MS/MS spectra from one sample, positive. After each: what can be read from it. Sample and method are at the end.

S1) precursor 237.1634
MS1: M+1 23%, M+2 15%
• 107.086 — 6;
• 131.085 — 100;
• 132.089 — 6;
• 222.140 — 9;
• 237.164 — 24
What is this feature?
Composition C18H21+; not identified further. Retention time: 311 s. Collision energy 30.
Annotated peaks: 107.086: C8H11+; 131.085: C10H11+; 237.164: C18H21+ (precursor)

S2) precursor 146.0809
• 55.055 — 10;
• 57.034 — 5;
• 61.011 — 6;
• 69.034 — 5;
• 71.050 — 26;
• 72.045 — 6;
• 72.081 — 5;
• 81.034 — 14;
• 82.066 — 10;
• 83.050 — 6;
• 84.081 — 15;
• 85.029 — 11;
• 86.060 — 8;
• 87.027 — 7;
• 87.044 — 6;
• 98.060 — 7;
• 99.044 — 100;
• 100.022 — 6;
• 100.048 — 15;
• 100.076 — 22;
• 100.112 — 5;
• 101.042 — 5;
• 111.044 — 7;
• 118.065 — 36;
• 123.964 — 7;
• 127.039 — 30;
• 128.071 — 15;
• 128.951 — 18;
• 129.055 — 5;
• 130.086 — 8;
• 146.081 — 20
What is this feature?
Composition C6H12NO3+; not identified further. Retention time: 312 s. Collision energy 30.
Annotated peaks: 55.055: C4H7+ (C2H5NO3 lost); 57.034: C3H5O+ (C3H7NO2 lost); 69.034: C4H5O+ (C2H7NO2 lost); 71.050: C4H7O+ (C2H5NO2 lost); 72.045: C3H6NO+ (C3H6O2 lost); 72.081: C4H10N+ (C2H2O3 lost); 81.034: C5H5O+ (CH7NO2 lost); 82.066: C5H8N+ (CH2O2 + H2O lost); 83.050: C5H7O+ (CH5NO2 lost); 84.081: C5H10N+ (CH2O3 lost); 85.029: C4H5O2+ (C2H7NO lost); 86.060: C4H8NO+ (C2H4O2 lost); 87.044: C4H7O2+ (C2H5NO lost); 98.060: C5H8NO+ (CH4O2 lost); 99.044: C5H7O2+ (CH5NO lost); 100.076: C5H10NO+ (CH2O2 lost); 111.044: C6H7O2+ (H2O + NH3 lost); 128.071: C6H10NO2+ (H2O lost); 129.055: C6H9O3+ (NH3 lost); 146.081: C6H12NO3+ (precursor)

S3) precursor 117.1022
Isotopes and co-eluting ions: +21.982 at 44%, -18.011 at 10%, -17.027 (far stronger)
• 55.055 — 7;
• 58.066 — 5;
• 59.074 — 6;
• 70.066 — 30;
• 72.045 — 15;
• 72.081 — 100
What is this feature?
Composition C5H13N2O+; not identified further. Retention time: 316 s. Collision energy 30.
Annotated peaks: 55.055: C4H7+ (CH6N2O lost); 58.066: C3H8N+ (C2H5NO lost); 70.066: C4H8N+ (CH5NO lost); 72.045: C3H6NO+ (C2H7N lost); 72.081: C4H10N+ (CH3NO lost)

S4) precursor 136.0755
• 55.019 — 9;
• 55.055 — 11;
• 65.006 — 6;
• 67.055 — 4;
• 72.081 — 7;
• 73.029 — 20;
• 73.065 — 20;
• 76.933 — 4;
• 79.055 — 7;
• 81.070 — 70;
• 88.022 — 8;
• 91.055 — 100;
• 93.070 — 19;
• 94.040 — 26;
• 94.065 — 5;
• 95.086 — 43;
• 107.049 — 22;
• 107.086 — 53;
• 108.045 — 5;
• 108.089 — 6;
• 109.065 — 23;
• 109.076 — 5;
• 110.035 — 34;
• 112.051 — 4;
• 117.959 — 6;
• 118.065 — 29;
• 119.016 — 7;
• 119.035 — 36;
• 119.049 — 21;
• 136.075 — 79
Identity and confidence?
Composition C8H10NO+; not identified further. May be an in-source fragment. Retention time: 319 s. Collision energy 30.
Annotated peaks: 55.019: C3H3O+ (C5H7N lost); 55.055: C4H7+ (C4H3NO lost); 67.055: C5H7+ (C3H3NO lost); 79.055: C6H7+ (C2H3NO lost); 81.070: C6H9+ (C2HNO lost); 91.055: C7H7+ (CH3NO lost); 93.070: C7H9+ (HNCO lost); 94.065: C6H8N+ (C2H2O lost); 107.049: C7H7O+ (CH3N lost); 108.045: C6H6NO+ (C2H4 lost); 109.065: C7H9O+ (HCN lost); 118.065: C8H8N+ (H2O lost); 119.049: C8H7O+ (NH3 lost); 136.075: C8H10NO+ (precursor)

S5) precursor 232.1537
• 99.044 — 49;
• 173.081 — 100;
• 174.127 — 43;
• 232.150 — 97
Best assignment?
Composition C11H22NO4+; not identified further. Retention time: 319 s. Collision energy 30.
Annotated peaks: 99.044: C5H7O2+; 173.081: C8H13O4+ (C3H9N lost)

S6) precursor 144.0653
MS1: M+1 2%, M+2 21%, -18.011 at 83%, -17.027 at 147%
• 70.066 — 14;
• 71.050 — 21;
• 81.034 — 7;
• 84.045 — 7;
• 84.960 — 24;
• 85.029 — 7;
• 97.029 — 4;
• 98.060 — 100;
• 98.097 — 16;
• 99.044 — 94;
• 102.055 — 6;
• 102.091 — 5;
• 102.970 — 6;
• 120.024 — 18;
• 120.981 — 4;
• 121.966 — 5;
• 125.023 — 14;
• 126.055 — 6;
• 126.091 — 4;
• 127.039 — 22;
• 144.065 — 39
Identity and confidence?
Composition C6H10NO3+; not identified further. Retention time: 320 s. Collision energy 30.
Annotated peaks: 70.066: C4H8N+ (C2H2O3 lost); 71.050: C4H7O+ (C2H3NO2 lost); 81.034: C5H5O+ (CH5NO2 lost); 84.045: C4H6NO+ (C2H4O2 lost); 85.029: C4H5O2+ (C2H5NO lost); 97.029: C5H5O2+ (CH5NO lost); 98.060: C5H8NO+ (CH2O2 lost); 99.044: C5H7O2+ (CH3NO lost); 102.055: C4H8NO2+ (C2H2O lost); 126.055: C6H8NO2+ (H2O lost); 127.039: C6H7O3+ (NH3 lost); 144.065: C6H10NO3+ (precursor)

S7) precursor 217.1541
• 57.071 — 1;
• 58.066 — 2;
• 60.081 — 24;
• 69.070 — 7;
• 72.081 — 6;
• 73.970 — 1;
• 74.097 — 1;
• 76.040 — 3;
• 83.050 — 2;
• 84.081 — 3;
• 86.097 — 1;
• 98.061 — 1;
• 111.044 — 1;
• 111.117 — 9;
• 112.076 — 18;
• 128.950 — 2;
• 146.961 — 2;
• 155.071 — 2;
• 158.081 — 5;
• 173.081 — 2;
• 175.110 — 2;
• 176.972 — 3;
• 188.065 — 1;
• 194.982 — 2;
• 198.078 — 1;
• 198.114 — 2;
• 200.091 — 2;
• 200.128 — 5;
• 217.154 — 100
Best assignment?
Composition C10H21N2O3+; not identified further. Retention time: 323 s. Collision energy 30.
Annotated peaks: 57.071: C4H9+; 58.066: C3H8N+; 60.081: C3H10N+; 69.070: C5H9+; 72.081: C4H10N+; 74.097: C4H12N+; 76.040: C2H6NO2+; 83.050: C5H7O+; 84.081: C5H10N+; 86.097: C5H12N+; 98.061: C5H8NO+; 111.044: C6H7O2+; 111.117: C8H15+; 112.076: C6H10NO+; 158.081: C7H12NO3+ (C3H9N lost); 200.128: C10H18NO3+ (NH3 lost); 217.154: C10H21N2O3+ (precursor)

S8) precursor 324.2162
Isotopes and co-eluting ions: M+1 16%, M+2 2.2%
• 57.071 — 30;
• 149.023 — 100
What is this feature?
Likely formula C18H26O4 ([M+NH4]+, ion C18H30NO4+). Retention time: 324 s. Collision energy 30.
Annotated peaks: 57.071: C4H9+; 149.023: C8H5O3+

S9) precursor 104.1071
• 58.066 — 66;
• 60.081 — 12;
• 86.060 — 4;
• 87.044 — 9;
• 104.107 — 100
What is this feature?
Composition C5H14NO+; not identified further. Retention time: 324 s. Collision energy 30.
Annotated peaks: 58.066: C3H8N+ (C2H6O lost); 60.081: C3H10N+ (C2H4O lost); 104.107: C5H14NO+ (precursor)

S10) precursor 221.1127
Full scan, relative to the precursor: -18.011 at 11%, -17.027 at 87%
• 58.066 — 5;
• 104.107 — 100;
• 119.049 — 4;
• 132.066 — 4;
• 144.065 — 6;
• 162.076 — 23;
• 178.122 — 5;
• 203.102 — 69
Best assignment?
Likely formula C8H16N2O5 ([M+H]+, ion C8H17N2O5+). Retention time: 325 s. Collision energy 30.
Annotated peaks: 58.066: C3H8N+; 104.107: C5H14NO+; 132.066: C5H10NO3+ (C3H7NO2 lost); 144.065: C6H10NO3+ (C2H7NO2 lost); 162.076: C6H12NO4+ (C2H5NO lost); 203.102: C8H15N2O4+ (H2O lost)
Possible structures for C8H16N2O5 [M+H]+ (probability): 5-amino-2-(2,3-dihydroxypropylamino)-5-oxopentanoic acid, NC(=O)CCC(NCC(O)CO)C(=O)O: 8%; CC(NC(CCC(N)=O)C(=O)O)C(O)O: 6%; none of these: 86%

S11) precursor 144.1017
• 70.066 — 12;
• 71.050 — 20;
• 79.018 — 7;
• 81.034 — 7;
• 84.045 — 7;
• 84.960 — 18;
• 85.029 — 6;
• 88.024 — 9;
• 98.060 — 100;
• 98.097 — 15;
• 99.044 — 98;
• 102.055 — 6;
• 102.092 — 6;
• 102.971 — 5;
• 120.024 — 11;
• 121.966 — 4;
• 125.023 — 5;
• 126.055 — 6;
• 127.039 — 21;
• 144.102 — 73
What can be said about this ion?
Composition C7H14NO2+; not identified further. Retention time: 331 s. Collision energy 30.
Annotated peaks: 70.066: C4H8N+ (C3H6O2 lost); 71.050: C4H7O+ (C3H7NO lost); 79.018: C5H3O+ (C2H11NO lost); 81.034: C5H5O+ (C2H9NO lost); 84.045: C4H6NO+ (C3H8O lost); 85.029: C4H5O2+ (C3H9N lost); 98.060: C5H8NO+ (C2H6O lost); 98.097: C6H12N+ (CH2O2 lost); 99.044: C5H7O2+ (C2H7N lost); 102.055: C4H8NO2+ (C3H6 lost); 102.092: C5H12NO+ (C2H2O lost); 144.102: C7H14NO2+ (precursor)

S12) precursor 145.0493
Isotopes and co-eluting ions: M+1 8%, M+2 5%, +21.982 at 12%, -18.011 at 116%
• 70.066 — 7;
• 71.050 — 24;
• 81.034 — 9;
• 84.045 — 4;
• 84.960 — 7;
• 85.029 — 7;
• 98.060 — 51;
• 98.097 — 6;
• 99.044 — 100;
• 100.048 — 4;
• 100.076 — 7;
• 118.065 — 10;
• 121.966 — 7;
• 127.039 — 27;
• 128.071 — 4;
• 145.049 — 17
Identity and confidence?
Composition C6H9O4+; not identified further. Retention time: 332 s. Collision energy 30.
Annotated peaks: 71.050: C4H7O+ (C2H2O3 lost); 81.034: C5H5O+ (CH2O2 + H2O lost); 85.029: C4H5O2+ (C2H4O2 lost); 99.044: C5H7O2+ (CH2O2 lost); 127.039: C6H7O3+ (H2O lost); 145.049: C6H9O4+ (precursor)

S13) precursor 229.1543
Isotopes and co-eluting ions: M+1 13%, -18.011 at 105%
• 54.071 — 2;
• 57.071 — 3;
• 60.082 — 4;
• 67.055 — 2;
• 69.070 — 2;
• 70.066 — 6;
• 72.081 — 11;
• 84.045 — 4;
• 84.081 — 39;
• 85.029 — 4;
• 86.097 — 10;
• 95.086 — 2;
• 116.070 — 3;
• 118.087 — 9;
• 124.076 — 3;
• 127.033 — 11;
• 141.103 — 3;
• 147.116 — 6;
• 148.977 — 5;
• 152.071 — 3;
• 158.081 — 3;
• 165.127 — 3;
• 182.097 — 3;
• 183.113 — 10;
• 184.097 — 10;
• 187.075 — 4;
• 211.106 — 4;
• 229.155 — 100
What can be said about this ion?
Composition C11H21N2O3+; not identified further. Retention time: 333 s. Collision energy 30.
Annotated peaks: 57.071: C4H9+; 60.082: C3H10N+; 67.055: C5H7+; 69.070: C5H9+; 70.066: C4H8N+; 72.081: C4H10N+; 84.045: C4H6NO+; 84.081: C5H10N+; 85.029: C4H5O2+; 86.097: C5H12N+; 95.086: C7H11+; 116.070: C5H10NO2+; 118.087: C5H12NO2+; 124.076: C7H10NO+; 141.103: C7H13N2O+ (C4H8O2 lost); 152.071: C8H10NO2+ (C3H11NO lost); 158.081: C7H12NO3+ (C4H9N lost); 183.113: C9H15N2O2+ (C2H6O lost); 184.097: C9H14NO3+ (C2H7N lost); 229.155: C11H21N2O3+ (precursor)
Possible structures for C11H17NO3 [M+NH4]+ (probability): isoproterenol, CC(C)NCC(O)c1ccc(O)c(O)c1: 15%; none of these: 85%

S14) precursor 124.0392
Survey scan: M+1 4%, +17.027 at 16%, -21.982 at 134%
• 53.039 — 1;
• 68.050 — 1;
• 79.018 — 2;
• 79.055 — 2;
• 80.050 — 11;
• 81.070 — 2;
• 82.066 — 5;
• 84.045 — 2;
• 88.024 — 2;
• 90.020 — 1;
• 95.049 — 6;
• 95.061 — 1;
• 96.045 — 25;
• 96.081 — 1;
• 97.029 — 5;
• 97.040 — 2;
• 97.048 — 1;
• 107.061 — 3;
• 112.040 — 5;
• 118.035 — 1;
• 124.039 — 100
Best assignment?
Composition C6H6NO2+; not identified further. Retention time: 334 s. Collision energy 30.
Annotated peaks: 53.039: C4H5+ (C2HNO2 lost); 68.050: C4H6N+ (C2O2 lost); 79.018: C5H3O+ (CH3NO lost); 80.050: C5H6N+ (CO2 lost); 96.045: C5H6NO+ (CO lost); 97.029: C5H5O2+ (HCN lost); 124.039: C6H6NO2+ (precursor)
Possible structures for C6H5NO2 [M+H]+ (probability): nicotinic acid, O=C(O)c1cccnc1: 30%; none of these: 70%

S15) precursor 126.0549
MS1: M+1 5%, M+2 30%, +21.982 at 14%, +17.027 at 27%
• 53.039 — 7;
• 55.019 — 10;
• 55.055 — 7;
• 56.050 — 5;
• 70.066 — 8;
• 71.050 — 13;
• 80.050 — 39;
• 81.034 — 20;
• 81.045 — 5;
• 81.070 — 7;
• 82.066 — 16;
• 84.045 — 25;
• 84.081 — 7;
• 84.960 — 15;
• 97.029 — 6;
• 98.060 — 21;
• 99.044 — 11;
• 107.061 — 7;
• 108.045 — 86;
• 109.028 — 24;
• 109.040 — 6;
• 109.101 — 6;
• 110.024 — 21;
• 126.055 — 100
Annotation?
Composition C6H8NO2+; not identified further. Retention time: 334 s. Collision energy 30.
Annotated peaks: 53.039: C4H5+ (C2H3NO2 lost); 55.019: C3H3O+ (C3H5NO lost); 55.055: C4H7+ (C2HNO2 lost); 56.050: C3H6N+ (C3H2O2 lost); 70.066: C4H8N+ (C2O2 lost); 71.050: C4H7O+ (C2HNO lost); 80.050: C5H6N+ (CH2O2 lost); 81.034: C5H5O+ (CH3NO lost); 82.066: C5H8N+ (CO2 lost); 84.045: C4H6NO+ (C2H2O lost); 97.029: C5H5O2+ (CH3N lost); 98.060: C5H8NO+ (CO lost); 99.044: C5H7O2+ (HCN lost); 108.045: C6H6NO+ (H2O lost); 109.028: C6H5O2+ (NH3 lost); 110.024: C5H4NO2+ (CH4 lost); 126.055: C6H8NO2+ (precursor)

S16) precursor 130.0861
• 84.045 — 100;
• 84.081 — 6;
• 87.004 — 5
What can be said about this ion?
Composition C6H12NO2+; not identified further. Retention time: 334 s. Collision energy 30.
Annotated peaks: 84.045: C4H6NO+ (C2H6O lost); 84.081: C5H10N+ (CH2O2 lost)

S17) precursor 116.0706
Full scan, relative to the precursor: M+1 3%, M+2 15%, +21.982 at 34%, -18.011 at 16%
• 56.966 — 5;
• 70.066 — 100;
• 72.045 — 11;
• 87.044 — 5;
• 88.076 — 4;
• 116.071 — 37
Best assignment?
Composition C5H10NO2+; not identified further. Class: Carboxylic acids and derivatives. May be an in-source fragment. Retention time: 336 s. Collision energy 30.
Annotated peaks: 70.066: C4H8N+ (CH2O2 lost); 72.045: C3H6NO+ (C2H4O lost); 87.044: C4H7O2+ (CH3N lost); 88.076: C4H10NO+ (CO lost); 116.071: C5H10NO2+ (precursor)

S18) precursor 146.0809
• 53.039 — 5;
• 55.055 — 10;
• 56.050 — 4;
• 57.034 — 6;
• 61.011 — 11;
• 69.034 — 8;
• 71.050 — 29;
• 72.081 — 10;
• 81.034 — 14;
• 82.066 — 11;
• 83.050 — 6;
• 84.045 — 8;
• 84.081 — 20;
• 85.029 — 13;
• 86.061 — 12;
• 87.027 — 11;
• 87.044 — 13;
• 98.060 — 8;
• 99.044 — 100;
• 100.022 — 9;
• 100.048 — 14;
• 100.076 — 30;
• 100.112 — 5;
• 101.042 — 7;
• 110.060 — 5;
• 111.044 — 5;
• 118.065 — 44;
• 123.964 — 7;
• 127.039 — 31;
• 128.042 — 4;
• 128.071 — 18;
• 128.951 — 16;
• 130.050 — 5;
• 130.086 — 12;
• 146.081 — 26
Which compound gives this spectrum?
Composition C6H12NO3+; not identified further. Retention time: 336 s. Collision energy 30.
Annotated peaks: 53.039: C4H5+ (C2H7NO3 lost); 55.055: C4H7+ (C2H5NO3 lost); 56.050: C3H6N+ (C3H6O3 lost); 57.034: C3H5O+ (C3H7NO2 lost); 69.034: C4H5O+ (C2H7NO2 lost); 71.050: C4H7O+ (C2H5NO2 lost); 72.081: C4H10N+ (C2H2O3 lost); 81.034: C5H5O+ (CH7NO2 lost); 82.066: C5H8N+ (CH2O2 + H2O lost); 83.050: C5H7O+ (CH5NO2 lost); 84.045: C4H6NO+ (C2H6O2 lost); 84.081: C5H10N+ (CH2O3 lost); 85.029: C4H5O2+ (C2H7NO lost); 86.061: C4H8NO+ (C2H4O2 lost); 87.044: C4H7O2+ (C2H5NO lost); 98.060: C5H8NO+ (CH4O2 lost); 99.044: C5H7O2+ (CH5NO lost); 100.076: C5H10NO+ (CH2O2 lost); 110.060: C6H8NO+ (2 H2O lost); 111.044: C6H7O2+ (H2O + NH3 lost); 128.071: C6H10NO2+ (H2O lost); 130.050: C5H8NO3+ (CH4 lost); 146.081: C6H12NO3+ (precursor)

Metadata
Organism or sample type: Mus musculus
Instrument: Thermo Q Exactive Orbitrap
Material: kidney
Treatment: unilateral ischemia-reperfusion (UIR)
Time: day 21 after surgery
Method: positive mode
Strain: C57BL/6
Sample: surgery: UIR
Dataset: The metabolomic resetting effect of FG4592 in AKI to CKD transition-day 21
